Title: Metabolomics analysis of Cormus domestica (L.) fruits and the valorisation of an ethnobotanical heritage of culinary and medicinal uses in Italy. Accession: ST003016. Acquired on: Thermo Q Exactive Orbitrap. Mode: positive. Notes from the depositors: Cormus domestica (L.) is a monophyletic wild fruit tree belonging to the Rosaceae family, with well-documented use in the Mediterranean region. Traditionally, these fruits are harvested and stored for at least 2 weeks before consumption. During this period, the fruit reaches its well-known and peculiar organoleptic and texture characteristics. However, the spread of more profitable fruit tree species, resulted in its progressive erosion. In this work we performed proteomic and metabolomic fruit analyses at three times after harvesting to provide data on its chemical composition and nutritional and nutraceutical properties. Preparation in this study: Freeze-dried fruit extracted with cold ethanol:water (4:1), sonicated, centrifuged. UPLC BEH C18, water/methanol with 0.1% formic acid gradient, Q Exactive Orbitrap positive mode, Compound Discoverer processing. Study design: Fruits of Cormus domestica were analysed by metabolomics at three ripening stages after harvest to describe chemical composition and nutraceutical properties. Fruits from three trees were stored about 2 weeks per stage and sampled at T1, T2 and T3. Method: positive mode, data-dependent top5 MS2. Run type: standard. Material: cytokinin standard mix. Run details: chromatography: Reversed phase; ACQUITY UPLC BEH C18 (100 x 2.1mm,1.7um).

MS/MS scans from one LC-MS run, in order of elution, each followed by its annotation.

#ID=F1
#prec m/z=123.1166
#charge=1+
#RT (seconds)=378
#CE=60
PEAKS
[53.039, 35]
[55.054, 42] C4H7+ (C5H8 lost)
[57.070, 49] C4H9+ (C5H6 lost)
[59.930, 22]
[60.938, 28]
[65.038, 26]
[67.054, 203] C5H7+ (C4H8 lost)
[69.070, 26]
[72.937, 31]
[77.038, 47]
[78.034, 28]
[79.054, 236] C6H7+ (C3H8 lost)
[80.049, 353]
[81.070, 999] C6H9+ (C3H6 lost)
[90.948, 36]
[93.070, 32]
[95.049, 281]
[95.086, 177] C7H11+ (C2H4 lost)
[96.044, 159]
[105.045, 76]
[108.959, 25]
[123.117, 388] precursor
END
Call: The ion is C9H15+. Confidence 1.00.

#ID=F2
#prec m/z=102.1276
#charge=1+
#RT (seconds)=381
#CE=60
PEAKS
[56.049, 6]
[57.070, 40] C4H9+ (C2H7N lost)
[58.065, 122] C3H8N+ (C3H8 lost)
[60.044, 12]
[61.028, 10]
[72.081, 41] C4H10N+ (C2H6 lost)
[74.060, 24]
[74.096, 180] C4H12N+ (C2H4 lost)
[85.028, 11]
[102.128, 999] precursor
END
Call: Likely formula C6H15N ([M+H]+, ion C6H16N+). Confidence 0.90.
Structure candidates for C6H15N [M+H]+, most likely first: Triethylamine, CCN(CC)CC: 0.56; not listed: 0.44

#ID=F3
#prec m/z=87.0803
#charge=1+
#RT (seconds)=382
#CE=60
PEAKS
[53.002, 27]
[55.054, 165] C4H7+ (CH4O lost)
[57.070, 30]
[59.049, 36]
[67.054, 25]
[69.070, 999] C5H9+ (H2O lost)
[87.081, 403] precursor
END
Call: Likely formula C5H10O ([M+H]+, ion C5H11O+). Confidence 0.98.
Structure candidates for C5H10O [M+H]+, most likely first: Cyclopentanol, OC1CCCC1: 0.25; 2-Methyltetrahydrofuran, CC1CCCO1: 0.05; Isoprenol, C=C(C)CCO: 0.04; Tetrahydropyran, C1CCOCC1: 0.03; not listed: 0.63

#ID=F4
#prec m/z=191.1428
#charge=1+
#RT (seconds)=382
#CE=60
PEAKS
[55.935, 235]
[56.965, 258]
[73.065, 222] C4H9O+ (C9H10 lost)
[79.054, 105] C6H7+ (C7H12O lost)
[82.947, 137]
[84.960, 172]
[91.054, 594] C7H7+ (C6H12O lost)
[96.963, 370]
[105.070, 337] C8H9+ (C5H10O lost)
[105.963, 304]
[113.964, 89]
[114.971, 150]
[115.055, 95]
[117.070, 219] C9H9+ (C4H10O lost)
[119.085, 326] C9H11+ (C4H8O lost)
[131.086, 536] C10H11+ (C3H8O lost)
[133.101, 150] C10H13+ (C3H6O lost)
[158.963, 181]
[159.117, 419] C12H15+ (CH4O lost)
[161.097, 222] C11H13O+ (C2H6 lost)
[161.133, 999] C12H17+ (CH2O lost)
[191.143, 392] precursor
END
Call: The ion is C13H19O+. May be an in-source fragment. Confidence 0.95.

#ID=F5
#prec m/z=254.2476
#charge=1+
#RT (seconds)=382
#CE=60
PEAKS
[55.054, 578] C4H7+ (C12H25NO lost)
[57.070, 485] C4H9+ (C12H23NO lost)
[67.054, 290] C5H7+ (C11H25NO lost)
[69.070, 999] C5H9+ (C11H23NO lost)
[71.086, 279] C5H11+ (C11H21NO lost)
[72.081, 139] C4H10N+ (C12H22O lost)
[79.054, 232] C6H7+ (C10H25NO lost)
[81.070, 387] C6H9+ (C10H23NO lost)
[83.086, 629] C6H11+ (C10H21NO lost)
[93.070, 267] C7H9+ (C9H23NO lost)
[95.086, 321] C7H11+ (C9H21NO lost)
[97.065, 181] C6H9O+ (C10H23N lost)
[97.101, 543] C7H13+ (C9H19NO lost)
[100.076, 197] C5H10NO+ (C11H22 lost)
[107.086, 139] C8H11+ (C8H21NO lost)
[114.092, 168] C6H12NO+ (C10H20 lost)
[121.102, 211] C9H13+ (C7H19NO lost)
[135.117, 203] C10H15+ (C6H17NO lost)
[149.133, 136]
[219.211, 229] C16H27+ (H2O + NH3 lost)
[237.221, 166] C16H29O+ (NH3 lost)
[254.248, 268] precursor
END
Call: The ion is C16H32NO+. Confidence 1.00.

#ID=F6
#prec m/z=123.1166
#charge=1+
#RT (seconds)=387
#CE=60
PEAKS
[53.039, 30]
[55.054, 42] C4H7+ (C5H8 lost)
[57.070, 48] C4H9+ (C5H6 lost)
[59.930, 28]
[67.054, 219] C5H7+ (C4H8 lost)
[72.937, 34]
[77.039, 42]
[78.034, 32]
[79.054, 223] C6H7+ (C3H8 lost)
[80.049, 442]
[81.070, 999] C6H9+ (C3H6 lost)
[90.948, 38]
[91.039, 32]
[93.070, 48] C7H9+ (C2H6 lost)
[95.049, 333]
[95.086, 185] C7H11+ (C2H4 lost)
[96.044, 169]
[105.045, 97]
[106.065, 26]
[106.943, 32]
[108.068, 32]
[123.117, 420] precursor
END
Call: The ion is C9H15+. Confidence 1.00.

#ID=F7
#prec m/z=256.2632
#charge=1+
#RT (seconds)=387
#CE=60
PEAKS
[55.054, 46] C4H7+
[57.070, 151] C4H9+ (C12H25NO lost)
[58.065, 30]
[67.054, 18] C5H7+ (C11H27NO lost)
[69.070, 35] C5H9+ (C11H25NO lost)
[70.074, 17]
[71.049, 19] C4H7O+ (C12H27N lost)
[71.085, 34] C5H11+ (C11H23NO lost)
[74.060, 60] C3H8NO+ (C13H26 lost)
[81.070, 17] C6H9+ (C10H25NO lost)
[83.050, 11]
[83.085, 27] C6H11+ (C10H23NO lost)
[88.076, 143] C4H10NO+ (C12H24 lost)
[89.998, 13]
[102.091, 77] C5H12NO+ (C11H22 lost)
[116.107, 17] C6H14NO+ (C10H20 lost)
[142.987, 12]
[162.175, 13]
[256.264, 999] precursor
END
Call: C16H33NO, seen as [M+H]+. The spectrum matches Palmitamide, CCCCCCCCCCCCCCCC(N)=O (MSI level 2). In shorthand, FA 16:0 amide. Chain, branch and double-bond positions are not determined. Compound class: Fatty Acyls.

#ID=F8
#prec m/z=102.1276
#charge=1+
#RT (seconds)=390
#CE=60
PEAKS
[56.050, 6]
[57.070, 49] C4H9+ (C2H7N lost)
[58.065, 136] C3H8N+ (C3H8 lost)
[60.044, 11]
[61.028, 8]
[72.081, 41] C4H10N+ (C2H6 lost)
[74.060, 24]
[74.096, 205] C4H12N+ (C2H4 lost)
[84.044, 6]
[85.028, 16]
[102.128, 999] precursor
END
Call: Likely formula C6H15N ([M+H]+, ion C6H16N+). Likely class: Organonitrogen compounds. Confidence 0.90.
Structure candidates for C6H15N [M+H]+, most likely first: Triethylamine, CCN(CC)CC: 0.56; not listed: 0.44

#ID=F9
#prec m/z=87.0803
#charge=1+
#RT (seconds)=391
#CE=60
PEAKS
[53.002, 51]
[53.921, 18]
[55.054, 140] C4H7+ (CH4O lost)
[57.070, 50] C4H9+ (CH2O lost)
[58.961, 30]
[59.049, 81] C3H7O+ (C2H4 lost)
[67.055, 22]
[69.070, 999] C5H9+ (H2O lost)
[87.080, 344] precursor
END
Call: Likely formula C5H10O ([M+H]+, ion C5H11O+). Confidence 0.98.
Structure candidates for C5H10O [M+H]+, most likely first: Cyclopentanol, OC1CCCC1: 0.25; 2-Methyltetrahydrofuran, CC1CCCO1: 0.05; Isoprenol, C=C(C)CCO: 0.04; Tetrahydropyran, C1CCOCC1: 0.03; not listed: 0.63

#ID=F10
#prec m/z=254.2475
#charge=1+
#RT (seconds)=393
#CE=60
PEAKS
[55.054, 740] C4H7+ (C12H25NO lost)
[57.070, 511] C4H9+ (C12H23NO lost)
[67.054, 435] C5H7+ (C11H25NO lost)
[69.070, 999] C5H9+ (C11H23NO lost)
[71.085, 212] C5H11+ (C11H21NO lost)
[79.054, 194] C6H7+ (C10H25NO lost)
[81.070, 469] C6H9+ (C10H23NO lost)
[83.085, 743] C6H11+ (C10H21NO lost)
[86.060, 158] C4H8NO+ (C12H24 lost)
[93.070, 300] C7H9+ (C9H23NO lost)
[95.086, 306] C7H11+ (C9H21NO lost)
[97.065, 155] C6H9O+ (C10H23N lost)
[97.101, 410] C7H13+ (C9H19NO lost)
[100.076, 263] C5H10NO+ (C11H22 lost)
[107.086, 221] C8H11+ (C8H21NO lost)
[109.101, 135] C8H13+ (C8H19NO lost)
[111.081, 231] C7H11O+ (C9H21N lost)
[111.117, 196] C8H15+ (C8H17NO lost)
[121.101, 326] C9H13+ (C7H19NO lost)
[135.117, 241] C10H15+ (C6H17NO lost)
[219.212, 224] C16H27+ (H2O + NH3 lost)
[254.248, 227] precursor
END
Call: The ion is C16H32NO+. Confidence 1.00.

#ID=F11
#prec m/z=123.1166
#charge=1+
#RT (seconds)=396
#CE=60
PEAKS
[53.039, 41] C4H5+ (C5H10 lost)
[55.054, 43] C4H7+ (C5H8 lost)
[57.070, 22]
[59.930, 29]
[60.938, 33]
[65.039, 31]
[67.054, 244] C5H7+ (C4H8 lost)
[72.937, 56]
[77.038, 37]
[78.034, 28]
[79.054, 276] C6H7+ (C3H8 lost)
[80.049, 472]
[81.070, 999] C6H9+ (C3H6 lost)
[90.948, 45]
[93.070, 35]
[95.049, 314]
[95.086, 164] C7H11+ (C2H4 lost)
[96.044, 210]
[105.045, 82]
[106.029, 30]
[108.959, 27]
[123.117, 384] precursor
END
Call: The ion is C9H15+. May be an in-source fragment. Confidence 1.00.

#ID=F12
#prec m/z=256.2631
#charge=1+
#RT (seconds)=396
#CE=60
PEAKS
[54.080, 9]
[55.054, 40] C4H7+
[57.070, 163] C4H9+ (C12H25NO lost)
[58.065, 24]
[69.070, 45] C5H9+ (C11H25NO lost)
[71.049, 21] C4H7O+ (C12H27N lost)
[71.085, 40] C5H11+ (C11H23NO lost)
[74.060, 57] C3H8NO+ (C13H26 lost)
[79.054, 16]
[81.070, 20] C6H9+ (C10H25NO lost)
[83.085, 28] C6H11+ (C10H23NO lost)
[85.101, 15] C6H13+ (C10H21NO lost)
[88.076, 186] C4H10NO+ (C12H24 lost)
[89.060, 11]
[93.070, 21]
[95.085, 21] C7H11+ (C9H23NO lost)
[97.101, 12] C7H13+ (C9H21NO lost)
[102.091, 87] C5H12NO+ (C11H22 lost)
[116.107, 14] C6H14NO+ (C10H20 lost)
[121.101, 11]
[256.264, 999] precursor
END
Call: [M+H]+ of Palmitamide (C16H33NO); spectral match. CCCCCCCCCCCCCCCC(N)=O Branching and double-bond position are not determined by this spectrum.

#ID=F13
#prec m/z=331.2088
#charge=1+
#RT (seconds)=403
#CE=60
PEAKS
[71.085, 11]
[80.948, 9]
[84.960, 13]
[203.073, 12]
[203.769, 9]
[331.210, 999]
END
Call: Unknown.

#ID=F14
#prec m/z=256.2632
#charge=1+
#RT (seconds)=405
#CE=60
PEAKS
[55.018, 12]
[55.054, 40] C4H7+
[57.070, 127] C4H9+ (C12H25NO lost)
[58.065, 25]
[69.070, 37] C5H9+ (C11H25NO lost)
[69.899, 12]
[71.049, 24] C4H7O+ (C12H27N lost)
[71.085, 40] C5H11+ (C11H23NO lost)
[72.044, 15]
[72.081, 10]
[74.060, 66] C3H8NO+ (C13H26 lost)
[81.070, 28] C6H9+ (C10H25NO lost)
[83.085, 29] C6H11+ (C10H23NO lost)
[84.959, 19]
[88.076, 137] C4H10NO+ (C12H24 lost)
[93.070, 11]
[102.092, 85] C5H12NO+ (C11H22 lost)
[112.842, 12]
[116.107, 18] C6H14NO+ (C10H20 lost)
[124.008, 12]
[159.979, 12]
[256.264, 999] precursor
END
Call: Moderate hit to Palmitamide, C(CCCCCCCCCCCCCC)C(N)=O; C16H33NO as [M+H]+. The formula is firmer than the structure. Chain isomers are possible.

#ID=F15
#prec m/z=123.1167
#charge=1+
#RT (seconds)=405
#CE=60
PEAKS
[53.039, 29]
[55.054, 64] C4H7+ (C5H8 lost)
[57.070, 43] C4H9+ (C5H6 lost)
[65.038, 27]
[67.054, 278] C5H7+ (C4H8 lost)
[77.039, 29]
[78.034, 38]
[79.054, 243] C6H7+ (C3H8 lost)
[80.049, 562]
[81.070, 999] C6H9+ (C3H6 lost)
[90.948, 37]
[91.039, 46]
[93.070, 44] C7H9+ (C2H6 lost)
[95.049, 363]
[95.086, 224] C7H11+ (C2H4 lost)
[96.044, 260]
[105.045, 97]
[106.065, 28]
[108.057, 43]
[108.068, 49]
[108.959, 39]
[123.117, 415] precursor
END
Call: The ion is C9H15+. Confidence 1.00.

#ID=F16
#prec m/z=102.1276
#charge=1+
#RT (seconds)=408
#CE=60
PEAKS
[56.050, 7]
[57.070, 41] C4H9+ (C2H7N lost)
[58.065, 130] C3H8N+ (C3H8 lost)
[60.044, 9]
[61.028, 8]
[72.081, 46] C4H10N+ (C2H6 lost)
[74.060, 25]
[74.096, 190] C4H12N+ (C2H4 lost)
[84.044, 8]
[85.028, 12]
[102.128, 999] precursor
END
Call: Likely formula C6H15N ([M+H]+, ion C6H16N+). Likely class: Organonitrogen compounds. Confidence 0.90.
Structure candidates for C6H15N [M+H]+, most likely first: Triethylamine, CCN(CC)CC: 0.56; not listed: 0.44

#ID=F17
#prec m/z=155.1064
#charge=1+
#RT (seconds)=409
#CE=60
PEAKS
[55.054, 258] C4H7+ (C5H8O2 lost)
[57.070, 126] C4H9+ (C5H6O2 lost)
[67.054, 981] C5H7+ (C4H8O2 lost)
[69.070, 123] C5H9+ (C4H6O2 lost)
[71.049, 280] C4H7O+ (C5H8O lost)
[71.086, 435] C5H11+ (C4H4O2 lost)
[79.054, 119] C6H7+ (C3H8O2 lost)
[81.070, 373] C6H9+ (C3H6O2 lost)
[85.028, 289] C4H5O2+ (C5H10 lost)
[90.903, 355]
[91.054, 169] C7H7+ (C2H8O2 lost)
[93.070, 238] C7H9+ (C2H6O2 lost)
[95.049, 189] C6H7O+ (C3H8O lost)
[95.086, 999] C7H11+ (C2H4O2 lost)
[97.008, 142]
[99.003, 233]
[99.081, 170] C6H11O+ (C3H4O lost)
[109.101, 626] C8H13+ (CH2O2 lost)
[113.019, 335]
[137.096, 154] C9H13O+ (H2O lost)
[141.015, 123]
[155.107, 138] precursor
END
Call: The ion is C9H15O2+. Confidence 1.00.

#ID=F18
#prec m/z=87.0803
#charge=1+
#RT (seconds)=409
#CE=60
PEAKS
[55.054, 169] C4H7+ (CH4O lost)
[59.049, 69] C3H7O+ (C2H4 lost)
[69.070, 999] C5H9+ (H2O lost)
[70.065, 23]
[87.081, 338] precursor
END
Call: Likely formula C5H10O ([M+H]+, ion C5H11O+). Likely class: Organooxygen compounds. Confidence 0.98.
Structure candidates for C5H10O [M+H]+, most likely first: Pentanal, CCCCC=O: 0.37; Isovaleraldehyde, CC(C)CC=O: 0.07; 2-methylbutanal, CCC(C)C=O: 0.06; 2-methyl-3-buten-2-ol, C=CC(C)(C)O: 0.05; not listed: 0.45

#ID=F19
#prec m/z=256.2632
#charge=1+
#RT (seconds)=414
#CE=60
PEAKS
[55.054, 33] C4H7+
[57.070, 132] C4H9+ (C12H25NO lost)
[58.065, 18]
[67.054, 18] C5H7+ (C11H27NO lost)
[69.070, 26] C5H9+ (C11H25NO lost)
[70.065, 12]
[71.049, 25] C4H7O+ (C12H27N lost)
[71.085, 34] C5H11+ (C11H23NO lost)
[72.044, 14]
[72.081, 15]
[74.060, 58] C3H8NO+ (C13H26 lost)
[79.054, 14]
[83.085, 31] C6H11+ (C10H23NO lost)
[84.960, 13]
[88.076, 160] C4H10NO+ (C12H24 lost)
[93.069, 15]
[95.086, 22] C7H11+ (C9H23NO lost)
[97.101, 15] C7H13+ (C9H21NO lost)
[102.092, 82] C5H12NO+ (C11H22 lost)
[116.107, 24] C6H14NO+ (C10H20 lost)
[209.026, 14]
[256.264, 999] precursor
END
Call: [M+H]+ of Palmitamide (C16H33NO); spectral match. C(CCC)CCCCCCCCCCCC(N)=O Branching and double-bond position are not determined by this spectrum.

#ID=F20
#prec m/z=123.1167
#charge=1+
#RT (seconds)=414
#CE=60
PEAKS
[53.039, 40]
[55.054, 56] C4H7+ (C5H8 lost)
[57.070, 33]
[59.930, 37]
[67.054, 288] C5H7+ (C4H8 lost)
[72.937, 59]
[77.008, 46]
[77.039, 34]
[78.034, 49]
[79.054, 276] C6H7+ (C3H8 lost)
[80.049, 605]
[81.070, 999] C6H9+ (C3H6 lost)
[93.070, 63] C7H9+ (C2H6 lost)
[95.049, 423]
[95.085, 242] C7H11+ (C2H4 lost)
[96.044, 245]
[105.045, 139]
[106.943, 32]
[108.057, 33]
[108.068, 43]
[108.959, 50]
[123.117, 426] precursor
END
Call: The ion is C9H15+. May be an in-source fragment. Confidence 1.00.

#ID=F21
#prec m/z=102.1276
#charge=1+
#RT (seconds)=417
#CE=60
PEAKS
[56.050, 5]
[57.070, 42] C4H9+ (C2H7N lost)
[58.065, 127] C3H8N+ (C3H8 lost)
[60.044, 12]
[61.029, 7]
[72.081, 37] C4H10N+ (C2H6 lost)
[74.060, 21]
[74.096, 188] C4H12N+ (C2H4 lost)
[84.044, 7]
[85.028, 12]
[102.128, 999] precursor
END
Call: Likely formula C6H15N ([M+H]+, ion C6H16N+). Likely class: Organonitrogen compounds. Confidence 0.90.
Structure candidates for C6H15N [M+H]+, most likely first: Triethylamine, CCN(CC)CC: 0.56; not listed: 0.44

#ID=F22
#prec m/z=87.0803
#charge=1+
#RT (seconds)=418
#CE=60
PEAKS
[53.002, 65]
[55.054, 243] C4H7+ (CH4O lost)
[57.034, 21]
[57.070, 24]
[58.961, 41]
[59.049, 52] C3H7O+ (C2H4 lost)
[67.054, 23]
[69.070, 999] C5H9+ (H2O lost)
[87.080, 434] precursor
END
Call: Likely formula C5H10O ([M+H]+, ion C5H11O+). Confidence 0.97.
Structure candidates for C5H10O [M+H]+, most likely first: Cyclopentanol, OC1CCCC1: 0.25; 2-Methyltetrahydrofuran, CC1CCCO1: 0.05; Isoprenol, C=C(C)CCO: 0.04; Tetrahydropyran, C1CCOCC1: 0.03; not listed: 0.63

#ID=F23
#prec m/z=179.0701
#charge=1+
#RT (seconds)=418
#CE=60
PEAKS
[56.942, 50]
[77.038, 41]
[79.054, 221] C6H7+ (C4H4O3 lost)
[81.070, 52]
[84.960, 62]
[86.993, 47]
[90.046, 231]
[91.054, 123] C7H7+ (C3H4O3 lost)
[95.049, 159]
[95.086, 44]
[102.959, 129]
[103.054, 218] C8H7+ (C2H4O3 lost)
[105.004, 101]
[105.045, 75]
[105.070, 99] C8H9+ (C2H2O3 lost)
[118.041, 268] C8H6O+•
[118.968, 56]
[119.019, 81]
[119.968, 42]
[133.065, 688] C9H9O+ (CH2O2 lost)
[150.969, 45]
[161.060, 999] C10H9O2+ (H2O lost)
END
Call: [M+H]+ of C10H10O3. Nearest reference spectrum 4-Methoxycinnamic acid, COc1ccc(C=CC(=O)O)cc1; the fit is partial, so an isomer is as likely. Class: Cinnamic acids and derivatives.

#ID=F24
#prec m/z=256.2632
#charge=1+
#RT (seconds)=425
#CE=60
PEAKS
[55.054, 27] C4H7+
[57.070, 112] C4H9+ (C12H25NO lost)
[58.065, 20]
[67.054, 14] C5H7+ (C11H27NO lost)
[69.070, 46] C5H9+ (C11H25NO lost)
[71.085, 32] C5H11+ (C11H23NO lost)
[74.060, 39] C3H8NO+ (C13H26 lost)
[79.054, 19]
[81.070, 21] C6H9+ (C10H25NO lost)
[83.086, 19] C6H11+ (C10H23NO lost)
[86.904, 11]
[87.065, 11]
[88.076, 146] C4H10NO+ (C12H24 lost)
[95.085, 21] C7H11+ (C9H23NO lost)
[97.101, 11] C7H13+ (C9H21NO lost)
[102.091, 76] C5H12NO+ (C11H22 lost)
[123.035, 13]
[236.828, 13]
[256.264, 999] precursor
END
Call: [M+H]+ of C16H33NO. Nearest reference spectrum Palmitamide, CCCCCCCCCCCCCCCC(N)=O; the fit is partial, so an isomer is as likely. Chain isomers are possible.

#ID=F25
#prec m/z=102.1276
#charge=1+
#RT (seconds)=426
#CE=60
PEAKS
[56.050, 7]
[57.070, 46] C4H9+ (C2H7N lost)
[58.065, 132] C3H8N+ (C3H8 lost)
[60.044, 14]
[61.028, 9]
[72.081, 42] C4H10N+ (C2H6 lost)
[74.060, 21]
[74.096, 188] C4H12N+ (C2H4 lost)
[84.044, 6]
[85.028, 12]
[102.128, 999] precursor
END
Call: Likely formula C6H15N ([M+H]+, ion C6H16N+). Likely class: Organonitrogen compounds. Confidence 0.90.
Structure candidates for C6H15N [M+H]+, most likely first: Triethylamine, CCN(CC)CC: 0.56; not listed: 0.44
